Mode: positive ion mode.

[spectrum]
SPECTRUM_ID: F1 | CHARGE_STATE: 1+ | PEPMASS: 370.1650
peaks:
> x=204.0657 y=216
> x=206.0811 y=9999 (C11H12NO3+ (loss of C10H12O2))
> x=370.1649 y=8940 (C21H24NO5+ precursor)
Call: The ion is C21H24NO5+.

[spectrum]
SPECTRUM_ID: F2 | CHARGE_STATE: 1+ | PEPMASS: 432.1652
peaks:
> x=52.0637 y=144
> x=96.8637 y=170
> x=205.0732 y=541
> x=220.0744 y=240
> x=220.0967 y=9999 (C12H14NO3+)
> x=220.1192 y=271
> x=353.0995 y=184
> x=381.1203 y=307
> x=414.1555 y=1080 (C22H24NO7+ (loss of H2O))
> x=432.1651 y=2646 (C22H26NO8+ precursor)
Call: C22H26NO8+; most likely C22H25NO8 as [M+H]+. No structure assigned.
Chance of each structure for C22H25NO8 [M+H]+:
COc1ccc(C(O)C2c3c(cc4c(c3OC)OCO4)CCN2C)c(C(=O)O)c1OC 24%
not listed 76%

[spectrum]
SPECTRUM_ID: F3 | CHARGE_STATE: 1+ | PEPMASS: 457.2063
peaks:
> x=69.0344 y=521 (C4H5O+)
> x=81.0342 y=531 (C5H5O+)
> x=85.0292 y=991 (C4H5O2+)
> x=87.0083 y=237
> x=95.0861 y=236
> x=97.0290 y=329
> x=99.0446 y=237
> x=107.0859 y=383
> x=109.0288 y=351
> x=109.0656 y=399
> x=121.1017 y=643 (C9H13+)
> x=127.0394 y=751 (C6H7O3+)
> x=137.0963 y=871 (C9H13O+)
> x=149.0966 y=657 (C10H13O+)
> x=149.1327 y=560 (C11H17+)
> x=151.1117 y=1581 (C10H15O+)
> x=165.1275 y=2842 (C11H17O+)
> x=191.1437 y=535 (C13H19O+)
> x=193.1587 y=198
> x=209.1332 y=310
> x=209.1538 y=9999 (C13H21O2+)
> x=457.2091 y=195 (C22H33O10+ precursor)
Call: The ion is C22H33O10+. Likely class: Fatty Acyls.

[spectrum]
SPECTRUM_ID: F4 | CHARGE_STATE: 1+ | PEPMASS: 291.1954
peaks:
> x=93.0704 y=678 (C7H9+ (loss of C11H18O3))
> x=95.0860 y=1551 (C7H11+ (loss of C11H16O3))
> x=105.0701 y=721 (C8H9+ (loss of C10H18O3))
> x=107.0858 y=629 (C8H11+ (loss of C10H16O3))
> x=111.0807 y=2386 (C7H11O+ (loss of C11H16O2))
> x=123.0808 y=1756 (C8H11O+ (loss of C10H16O2))
> x=133.1015 y=854 (C10H13+ (loss of C8H14O3))
> x=145.1012 y=1225 (C11H13+ (loss of C7H14O3))
> x=147.1163 y=842 (C11H15+ (loss of C7H12O3))
> x=149.0967 y=678 (C10H13O+ (loss of C8H14O2))
> x=151.0753 y=9999 (C9H11O2+ (loss of C9H16O))
> x=159.1164 y=610 (C12H15+ (loss of C6H12O3))
> x=173.1326 y=711 (C13H17+ (loss of C5H10O3))
> x=177.1274 y=582 (C12H17O+ (loss of C6H10O2))
> x=187.1127 y=764 (C13H15O+ (loss of C5H12O2))
> x=189.1274 y=3296 (C13H17O+ (loss of C5H10O2))
> x=191.1429 y=802 (C13H19O+ (loss of C5H8O2))
> x=197.1178 y=2541 (C11H17O3+ (loss of C7H10))
> x=207.1378 y=7138 (C13H19O2+ (loss of C5H8O))
> x=233.1531 y=3586 (C15H21O2+ (loss of C3H6O))
> x=273.1850 y=1499 (C18H25O2+ (loss of H2O))
> x=291.1953 y=6664 (C18H27O3+ precursor)
Call: The ion is C18H27O3+.

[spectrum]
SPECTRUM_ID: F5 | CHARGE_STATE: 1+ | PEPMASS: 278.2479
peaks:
> x=67.0550 y=5898 (C5H7+)
> x=69.0706 y=1615 (C5H9+)
> x=81.0705 y=8769 (C6H9+ (loss of C12H23NO))
> x=93.0704 y=3225 (C7H9+ (loss of C11H23NO))
> x=95.0860 y=8744 (C7H11+ (loss of C11H21NO))
> x=107.0860 y=2451 (C8H11+ (loss of C10H21NO))
> x=109.1015 y=4538 (C8H13+ (loss of C10H19NO))
> x=121.1012 y=3315 (C9H13+ (loss of C9H19NO))
> x=123.1171 y=2702 (C9H15+ (loss of C9H17NO))
> x=135.1169 y=2004 (C10H15+ (loss of C8H17NO))
> x=137.1327 y=1936 (C10H17+ (loss of C8H15NO))
> x=145.1010 y=1943 (C11H13+ (loss of C7H19NO))
> x=147.1168 y=1616 (C11H15+ (loss of C7H17NO))
> x=149.1323 y=2400 (C11H17+ (loss of C7H15NO))
> x=161.1322 y=1568 (C12H17+ (loss of C6H15NO))
> x=163.1482 y=2724 (C12H19+ (loss of C6H13NO))
> x=173.1328 y=1706
> x=177.1636 y=1465 (C13H21+ (loss of C5H11NO))
> x=187.1478 y=1394
> x=243.2107 y=5673 (C18H27+ (loss of H2O + NH3))
> x=261.2210 y=9999 (C18H29O+ (loss of NH3))
> x=278.2482 y=5014 (C18H32NO+ precursor)
Call: The ion is C18H32NO+.
